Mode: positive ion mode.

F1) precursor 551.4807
267.2104 100 C20H27+
211.1478 12 C16H19+
197.1321 9 C15H17+
185.1321 7 C14H17+
183.1165 4 C14H15+
171.1166 4 C13H15+
123.1167 4
495.2657 3
109.1012 3
157.1011 3
169.1011 3
225.1634 3
95.0855 3
159.1169 2
173.1323 2
145.1012 2
119.0855 2
439.2040 2
175.1480 2
199.1479 2
147.1168 1
121.1012 1
133.1015 1
111.1168 1
107.0855 1
105.0699 1
Identity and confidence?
Ion formula probably C38H63O2+. tR 3655 s.

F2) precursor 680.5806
381.2999 100 C23H41O4+
409.3313 71 C25H45O4+
575.5027 45 C37H67O4+
265.2526 22 C18H33O+
95.0856 20 C7H11+
121.1012 17 C9H13+
135.1168 15 C10H15+
109.1012 14 C8H13+
383.3155 13 C23H43O4+
407.3155 12 C25H43O4+
237.2211 12 C16H29O+
97.1013 10 C7H13+
123.1169 8 C9H15+
247.2418 8 C18H31+
149.1325 7 C11H17+
111.1169 6 C8H15+
603.5329 6 C39H71O4+ (C2H7NO2 lost)
137.1324 5 C10H17+
107.0855 4 C8H11+
93.0700 4
163.1479 3
151.1481 3
219.2108 3
263.2366 3
153.1275 3
435.3461 3
145.0858 3
339.2901 2
165.1635 2
547.4682 2
139.1116 2
99.0807 2
550.3186 1
111.0807 1
606.3763 1
125.0961 1
What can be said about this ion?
Likely formula C41H74O6 ([M+NH4]+, ion C41H78NO6+). Class: Glycerolipids. tR 3747 s.

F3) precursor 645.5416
645.5419 100 C39H74NaO5+ precursor
339.2888 31 C21H39O3+
341.3044 21 C21H41O3+
109.1011 10 C8H13+
95.0857 7 C7H11+
123.1168 6 C9H15+
361.2691 5
97.1012 4 C7H13+
121.1007 4 C9H13+
137.1327 3 C10H17+
363.2881 3
135.1156 3
151.1488 2 C11H19+
111.1168 2 C8H15+
410.4392 2
184.0691 2
532.2339 2
245.9131 2
509.3014 2
539.7697 1
111.0350 1
285.2782 1 C18H37O2+
465.9371 1
360.7369 1
408.4943 1
571.9785 1
137.0702 1
92.0591 1
294.2464 1
What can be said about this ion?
Likely formula C39H74O5 ([M+Na]+, ion C39H74NaO5+). Class: Glycerolipids. tR 3763 s.

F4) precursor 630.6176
264.2686 100 C18H34N+
282.2792 21 C18H36NO+
252.2685 13 C17H34N+
612.6079 3
630.6188 2 C42H80NO2+ precursor
121.1012 1
What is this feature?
Fragments are those of a ceramide. Mass fits Cer 18:1;O2/24:1, C42H81NO3, as [M+H-H2O]+. tR 3769 s.

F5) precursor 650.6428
632.6345 100 C42H82NO2+ (H2O lost)
284.2950 37 C18H38NO+
266.2844 18 C18H36N+
302.3055 8 C18H40NO2+
614.6230 7 C42H80NO+ (2 H2O lost)
366.3730 3
95.0857 3
650.6469 2 C42H84NO3+ precursor
109.1013 2
349.3468 2
97.1014 2
123.1169 1
254.2839 1
111.1170 1
331.3356 1
Annotation?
Composition C42H84NO3+; not identified further. Class: Sphingolipids. tR 3820 s.

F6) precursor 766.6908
521.4560 100 C33H61O4+
493.4248 90 C31H57O4+
495.4402 63 C31H59O4+
467.4093 54 C29H55O4+
549.4871 52 C35H65O4+
577.5181 38 C37H69O4+
95.0856 34 C7H11+
109.1013 24 C8H13+
211.2055 15 C14H27O+
123.1168 14 C9H15+
523.4719 12 C33H63O4+
97.1013 12 C7H13+
265.2525 11 C18H33O+
237.2210 11 C16H29O+
121.1013 10 C9H13+
135.1168 9 C10H15+
155.1431 9 C10H19O+
239.2368 9 C16H31O+
137.1324 9 C10H17+
111.1169 9 C8H15+
183.1741 8 C12H23O+
149.1325 5 C11H17+
184.0730 4
219.2104 3
151.1483 3
247.2419 3
285.2425 3
93.0700 3
313.2740 2
165.1640 2
107.0856 2
153.1274 2
209.1896 2
163.1477 2
125.1320 2
177.1643 1
Best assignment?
Level 3: TG 44:1 | C47H88O6 | [M+NH4]+. Only the total of carbons and double bonds is known. tR 4081 s.

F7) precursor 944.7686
599.5214 100 C43H67O+
927.8040 91
623.5124 44 C37H69NO6+•
625.5784 40 C39H77O5+
649.5369 24
339.2519 13 C20H35O4+
645.5133 12 C43H67NO3+•
601.5820 10
597.5209 8
647.5518 8
909.8555 7
671.6154 6 C48H79O+
927.1293 6
311.2344 6
621.6078 4
313.2645 3
627.5951 3
673.5032 3
293.1722 3
337.2650 3
600.3811 2
285.1551 2
699.6102 2
269.1823 2
309.2470 2
624.6849 2
243.1462 2
267.1704 2
928.7806 1
261.1539 1
287.2086 1
885.6442 1
817.7566 1
912.9851 1
595.5022 1
335.2418 1
Annotation?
Composition C61H102NO6+; not identified further. Class: Glycerolipids. tR 4112 s.

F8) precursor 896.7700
599.5032 100 C39H67O4+
95.0857 24 C7H11+
263.2370 17 C18H31O+
109.1013 15 C8H13+
121.1013 11 C9H13+
123.1169 10 C9H15+
135.1169 8 C10H15+
93.0700 8 C7H9+
133.1012 7 C10H13+
107.0857 7 C8H11+
337.2737 7 C21H37O3+
175.1482 6 C13H19+
245.2264 6 C18H29+
149.1325 6 C11H17+
163.1481 6 C12H19+
137.1325 6 C10H17+
161.1324 6 C12H17+
119.0857 5 C9H11+
147.1170 4 C11H15+
601.5178 4 C39H69O4+
91.0545 4 C7H7+
105.0700 4 C8H9+
97.1013 4 C7H13+
550.4917 4
551.4947 3
597.4877 3
151.1480 3
319.2632 3
177.1638 2
189.1639 2
131.0855 2
261.2215 2
111.1170 2
625.5128 2
153.1276 2
549.4852 2
What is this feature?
triacylglycerol; TG 54:6; C57H98O6; [M+NH4]+. Sum composition; the individual chains are not resolved. tR 4125 s.

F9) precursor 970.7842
625.5176 100 C41H69O4+
91.0543 86 C7H7+
95.0856 76 C7H11+
131.0854 72 C10H11+
119.0855 70 C9H11+
105.0699 58 C8H9+
133.1012 58 C10H13+
93.0699 55 C7H9+
117.0698 52 C9H9+
121.1012 49 C9H13+
145.1011 49 C11H13+
109.1012 45 C8H13+
339.2891 41 C21H39O3+
159.1167 37 C12H15+
107.0855 37 C8H11+
203.1790 35 C15H23+
147.1168 33 C11H15+
201.1638 32 C15H21+
157.1010 31 C12H13+
649.5195 31 C43H69O4+
623.5027 29 C41H67O4+
173.1325 28 C13H17+
129.0697 28 C10H9+
143.0852 27 C11H11+
135.1167 27 C10H15+
171.1171 26 C13H15+
161.1324 24 C12H17+
697.5166 20 C47H69O4+
185.1322 20 C14H17+
123.1168 20 C9H15+
213.1638 18 C16H21+
187.1472 17 C14H19+
149.1318 16 C11H17+
313.2746 16 C19H37O3+
175.1476 15 C13H19+
199.1476 15 C15H19+
Identity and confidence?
[M+NH4]+ of TG 60:11, C63H100O6 (rule-based lipid annotation). tR 4126 s.

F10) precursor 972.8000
955.7737 100 C63H103O6+ (NH3 lost)
627.5570 52 C38H75O6+
626.5793 51 C46H74+•
625.5604 27 C45H71N+•
651.5718 25 C44H75O3+
650.5581 22
649.5615 14 C40H75NO5+•
675.5693 12 C46H75O3+
937.8688 9
699.5492 8
340.2894 7
599.5328 7
624.5862 7
623.5756 5 C43H75O2+
673.5964 5
339.2652 5
698.6125 5
956.6747 4
628.5814 4
672.5790 4
311.2966 4
313.2119 3
314.3310 3
629.6830 3
653.6431 2
647.6139 2
648.6018 2
671.6166 2
337.2346 2
341.2579 2
652.6660 2
293.2150 1
701.5415 1
312.2959 1
954.2728 1
315.2461 1
Identity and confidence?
Composition C63H106NO6+; not identified further. Class: Glycerolipids. tR 4131 s.

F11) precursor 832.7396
535.4716 100 C34H63O4+
561.4876 94 C36H65O4+
573.4872 52 C37H65O4+
547.4714 51 C35H63O4+
95.0856 42 C7H11+
109.1012 36 C8H13+
587.5028 31 C38H67O4+
533.4558 29 C34H61O4+
121.1012 23 C9H13+
123.1168 23 C9H15+
135.1168 20 C10H15+
184.0731 19
559.4711 19 C36H63O4+
575.5026 18 C37H67O4+
263.2368 18 C18H31O+
97.1013 17 C7H13+
237.2211 15 C16H29O+
149.1325 13 C11H17+
601.5176 12 C39H69O4+
137.1324 12 C10H17+
111.1168 9 C8H15+
251.2365 9 C17H31O+
93.0699 9 C7H9+
549.4868 8 C35H65O4+
107.0856 8 C8H11+
265.2522 7 C18H33O+
163.1480 7 C12H19+
225.2212 7 C15H29O+
577.5183 6 C37H69O4+
245.2265 6 C18H29+
219.2102 6 C16H27+
589.5197 6 C38H69O4+
151.1481 6 C11H19+
211.2054 5 C14H27O+
161.1324 5 C12H17+
133.1012 5 C10H13+
Best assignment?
triacylglycerol; TG 49:3; C52H94O6; [M+NH4]+. tR 4135 s.

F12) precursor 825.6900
825.6938 100 C51H94NaO6+ precursor
549.4869 10
571.4692 10 C35H64NaO4+
569.4539 10 C35H62NaO4+
547.4714 9
597.4847 8 C37H66NaO4+
575.5030 6
543.4381 5 C33H60NaO4+
521.4561 4
523.4716 3
545.4536 3 C33H62NaO4+
95.0856 2 C7H11+
109.1014 1 C8H13+
237.2211 1 C16H29O+
184.0729 1 C9H12O4+•
123.1170 1 C9H15+
121.1011 1 C9H13+
97.1014 1 C7H13+
135.1168 1 C10H15+
577.5140 1
239.2369 1 C16H31O+
211.2056 1 C14H27O+
111.1170 1 C8H15+
599.4995 1 C37H68NaO4+
265.2521 1 C18H33O+
625.5149 1 C39H70NaO4+
149.1328 1 C11H17+
Identity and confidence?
Likely formula C51H94O6 ([M+Na]+, ion C51H94NaO6+). Class: Glycerolipids. tR 4155 s.

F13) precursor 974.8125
95.0857 100 C7H11+
91.0543 78 C7H7+
93.0700 69 C7H9+
121.1012 69 C9H13+
133.1013 67 C10H13+
131.0855 67 C10H11+
105.0700 63 C8H9+
119.0855 63 C9H11+
203.1793 61 C15H23+
653.5491 51 C43H73O4+
145.1012 51 C11H13+
109.1014 50 C8H13+
107.0856 48 C8H11+
117.0698 41 C9H9+
625.5199 41 C41H69O4+
135.1168 40 C10H15+
339.2891 37 C21H39O3+
627.5312 36
159.1166 30 C12H15+
161.1327 29 C12H17+
147.1171 28 C11H15+
201.1636 28 C15H21+
123.1172 24 C9H15+
957.7893 24 C63H105O6+ (NH3 lost)
675.5317 23 C45H71O4+
269.2270 23 C20H29+
629.5486 23 C41H73O4+
185.1327 22 C14H17+
157.1014 22 C12H13+
171.1168 22 C13H15+
149.1327 21 C11H17+
97.1011 21 C7H13+
187.1475 19 C14H19+
265.2519 18 C18H33O+
175.1485 18 C13H19+
701.5420 18
What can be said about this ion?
Level 3: TG 60:9 | C63H104O6 | [M+NH4]+. tR 4189 s.

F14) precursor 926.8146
627.5344 100 C41H71O4+
603.5331 56 C39H71O4+
95.0855 45 C7H11+
109.1011 35 C8H13+
121.1010 32 C9H13+
629.5496 32 C41H73O4+
265.2524 25 C18H33O+
93.0700 24 C7H9+
123.1168 24 C9H15+
577.5179 24 C37H69O4+
135.1168 23 C10H15+
601.5204 21 C39H69O4+
653.5508 18 C43H73O4+
97.1011 17 C7H13+
107.0857 17 C8H11+
289.2522 17 C20H33O+
149.1329 17 C11H17+
163.1476 16 C12H19+
339.2895 15 C21H39O3+
625.5147 14
91.0545 11 C7H7+
315.2689 10 C22H35O+
105.0702 9 C8H9+
147.1170 9 C11H15+
151.1477 9 C11H19+
161.1322 9 C12H17+
189.1636 9 C14H21+
203.1784 8
119.0858 8 C9H11+
137.1333 8 C10H17+
599.5005 8
263.2362 7 C18H31O+
111.1169 7 C8H15+
165.1627 7
131.0850 7 C10H11+
177.1634 7 C13H21+
Best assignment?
[M+NH4]+ of TG 56:5, C59H104O6 (rule-based lipid annotation). tR 4232 s.

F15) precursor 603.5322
95.0857 100 C7H11+
603.5348 84 C39H71O4+ precursor
135.1170 75 C10H15+
121.1013 72 C9H13+
109.1014 67 C8H13+
97.1014 58 C7H13+
265.2528 51 C18H33O+
149.1326 37 C11H17+
247.2421 27 C18H31+
123.1170 27 C9H15+
111.1170 26 C8H15+
93.0701 24 C7H9+
107.0857 24 C8H11+
163.1482 14 C12H19+
151.1483 12 C11H19+
137.1326 12 C10H17+
165.1638 11 C12H21+
153.1275 9 C10H17O+
139.1119 8 C9H15O+
111.0806 7 C7H11O+
177.1638 7 C13H21+
266.2561 7
96.0890 5
136.1203 5
122.1047 5
339.2899 5 C21H39O3+
125.0962 5 C8H13O+
99.0806 5 C6H11O+
97.0650 5 C6H9O+
125.1327 5 C9H17+
191.1794 5 C14H23+
248.2457 4
167.1432 4 C11H19O+
110.1047 4
113.0963 4
205.1952 3
What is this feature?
Composition C39H71O4+; not identified further. Class: Glycerolipids. tR 4255 s.

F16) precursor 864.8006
591.5349 100 C38H71O4+
577.5184 81 C37H69O4+
565.5189 80 C36H69O4+
95.0857 25 C7H11+
109.1014 20 C8H13+
265.2527 15 C18H33O+
563.5040 15 C36H67O4+
97.1013 12 C7H13+
123.1168 11 C9H15+
239.2370 10 C16H31O+
551.5034 9 C35H67O4+
121.1013 8 C9H13+
605.5507 7 C39H73O4+
135.1169 7 C10H15+
111.1169 6 C8H15+
137.1326 6 C10H17+
247.2418 4 C18H31+
151.1481 4 C11H19+
579.5342 4 C37H71O4+
313.2741 4
149.1324 3
253.2530 3
593.5487 3
165.1637 3
549.4869 3
327.2910 2
125.1324 2
339.2889 2
93.0698 2
107.0854 2
163.1482 1
279.2681 1
235.2420 1
619.5639 1
221.2268 1
179.1785 1
Best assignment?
Level 3: TG 51:1 | C54H102O6 | [M+NH4]+. Sum composition; the individual chains are not resolved. tR 4270 s.

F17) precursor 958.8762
659.5959 100 C43H79O4+
603.5332 41 C39H71O4+
95.0856 25 C7H11+
631.5639 25 C41H75O4+
109.1012 19 C8H13+
265.2522 19 C18H33O+
685.6130 18 C45H81O4+
577.5193 17 C37H69O4+
135.1168 15 C10H15+
97.1014 14 C7H13+
121.1011 13 C9H13+
123.1169 12 C9H15+
575.5065 9
111.1171 9 C8H15+
149.1321 8 C11H17+
661.6164 7
657.5733 6
247.2413 5 C18H31+
687.6281 5 C45H83O4+
93.0700 5 C7H9+
107.0853 4 C8H11+
293.2847 4 C20H37O+
321.3140 4 C22H41O+
163.1478 4 C12H19+
165.1627 4
151.1481 3
347.3332 3
349.3463 3
137.1318 3
115.8875 2
633.5724 2
660.8890 2
756.6489 2
170.0824 2
880.4266 2
688.8259 2
Best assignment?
[M+NH4]+ of TG 58:3, C61H112O6 (rule-based lipid annotation). tR 4335 s.

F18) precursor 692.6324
369.3501 100 C27H45+
675.6752 21
674.5172 16
657.7811 3
370.2035 2
647.6083 2
632.7662 2
243.1878 2
634.5920 2
562.5295 1
646.5110 1
619.0801 1
656.6405 1
639.7421 1
676.5925 1
633.5918 1
505.4172 1
593.6119 1
545.5623 1
259.2043 1
What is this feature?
CE 20:3, C47H78O2, [M+NH4]+; cholesteryl ester by its class-specific fragments. tR 4342 s.

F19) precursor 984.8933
967.8964 100 C63H117NO5+•
685.6506 77 C46H85O3+
601.5569 39 C40H73O3+
687.6476 35 C42H87O6+
603.5635 19
683.6354 10 C46H83O3+
949.8740 9
711.7054 6
629.5642 5
657.5913 4
605.5685 3
659.5719 3
686.4128 3
663.6801 2
713.7795 2
577.5718 2
575.5867 2
631.7012 2
661.6665 2
968.9501 2
662.6778 1
602.2296 1
Annotation?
Composition C63H118NO6+; not identified further. tR 4344 s.

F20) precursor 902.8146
603.5970 100
885.8660 24
601.6063 14
605.6073 11
604.5647 4 C39H74NO3+
602.6398 4
884.7804 3
629.6632 3
867.8767 3
577.5518 1
What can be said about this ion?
Composition C57H108NO6+; not identified further. Class: Glycerolipids. tR 4421 s.

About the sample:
Organism: Mus musculus
Mass spectrometer: LTQ Orbitrap Velos
Time: 2 days
Method: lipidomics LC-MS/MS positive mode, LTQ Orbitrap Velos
Material: lung
Dataset: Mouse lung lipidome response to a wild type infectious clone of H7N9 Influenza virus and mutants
Tags: omics, lipidomics, H7N9
